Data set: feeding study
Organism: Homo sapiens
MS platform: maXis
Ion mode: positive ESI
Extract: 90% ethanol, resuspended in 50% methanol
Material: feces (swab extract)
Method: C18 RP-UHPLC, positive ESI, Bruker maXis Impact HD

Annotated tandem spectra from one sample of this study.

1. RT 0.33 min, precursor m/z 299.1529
81.0335 6 C5H5O+
85.0395 4
90.0369 7 C3H8NS+
110.0697 9 C5H8N3+
110.0961 14 C7H12N+
117.0475 7 C4H9N2S+
124.0758 4 C7H10NO+
125.0050 82 C6H5OS+
126.0082 5
128.0814 12 C5H10N3O+
138.0909 7 C8H12NO+
142.0423 6 C5H8N3S+
153.0363 6 C8H9OS+
160.0533 100 C5H10N3OS+
161.0555 7
162.0493 4
170.0631 7 C8H12NOS+
181.0788 4
Annotation: C13H23N4O2S+; most likely C13H22N4O2S as [M+H]+. No structure assigned. Likely class: Organonitrogen compounds.

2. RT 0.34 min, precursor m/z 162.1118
60.0807 4
84.0803 4 C5H10N+ (loss of C2H6O3)
85.0280 48 C4H5O2+ (loss of C3H11NO)
86.0312 3
87.0994 6
97.0132 3
102.0912 100 C5H12NO+ (loss of C2H4O2)
103.0388 72 C4H7O3+ (loss of C3H9N)
103.0952 4
104.0400 3
133.0339 4
138.9630 6
156.9731 6
162.1125 96 C7H16NO3+ (precursor)
Annotation: Ion formula C7H16NO3+; adduct and structure open.

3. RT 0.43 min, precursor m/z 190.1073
83.0488 14 C5H7O+
84.0448 42 C4H6NO+
84.0805 76 C5H10N+
94.0415 10
97.0762 9
98.0961 100 C6H12N+ (loss of C2H4O4)
100.0761 13 C5H10NO+ (loss of C3H6O3)
101.0587 44 C5H9O2+ (loss of C3H7NO2)
110.0716 31
117.0464 10
121.9905 16
126.0905 74 C7H12NO+ (loss of CH2O2 + H2O)
130.0502 22 C5H8NO3+ (loss of C3H8O)
130.0885 16
139.9993 22
144.1000 15 C7H14NO2+ (loss of CH2O2)
145.0409 10
176.0223 13
Annotation: Ion formula C8H16NO4+; adduct and structure open. Likely class: Carboxylic acids and derivatives.

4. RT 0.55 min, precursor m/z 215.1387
70.0649 57 C4H8N+
72.0804 55 C4H10N+
81.0333 7 C5H5O+
84.0800 12 C5H10N+
94.0410 15
95.0497 6 C6H7O+
116.0705 100 C5H10NO2+ (loss of C5H9NO)
117.0737 7
120.0449 6 C7H6NO+ (loss of C3H13NO2)
123.0789 6
125.0053 17
125.0706 28 C6H9N2O+ (loss of C4H10O2)
126.0113 5
127.0177 5
129.0459 5
130.0538 4
131.0639 6
169.0597 5
Annotation: C10H19N2O3+; most likely C10H18N2O3 as [M+H]+. No structure assigned. Likely class: Carboxylic acids and derivatives.

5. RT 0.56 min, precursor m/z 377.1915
114.0913 4 C6H12NO+
116.0702 9 C5H10NO2+
150.0909 26 C9H12NO+
180.1016 10 C10H14NO2+
182.1172 5 C10H16NO2+
196.0960 5 C10H14NO3+
198.1125 27 C10H16NO3+
215.1389 6 C10H19N2O3+
216.1228 100 C10H18NO4+
217.1261 8
234.1341 6 C10H20NO5+
242.1027 5 C11H16NO5+
293.1499 29 C15H21N2O4+ (loss of CH8O4)
295.1648 25 C15H23N2O4+ (loss of CH6O4)
325.1762 5
341.1692 21 C16H25N2O6+ (loss of 2 H2O)
343.1875 7
359.1811 6 C16H27N2O7+ (loss of H2O)
Annotation: C16H29N2O8+; most likely C16H28N2O8 as [M+H]+. No structure assigned. Likely class: Carboxylic acids and derivatives.
Possible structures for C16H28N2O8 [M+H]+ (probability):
- CC(C)C(NCC(=O)C(O)C(O)C(O)CO)C(=O)N1CCCC1C(=O)O (in silico) 14%
- something else 86%
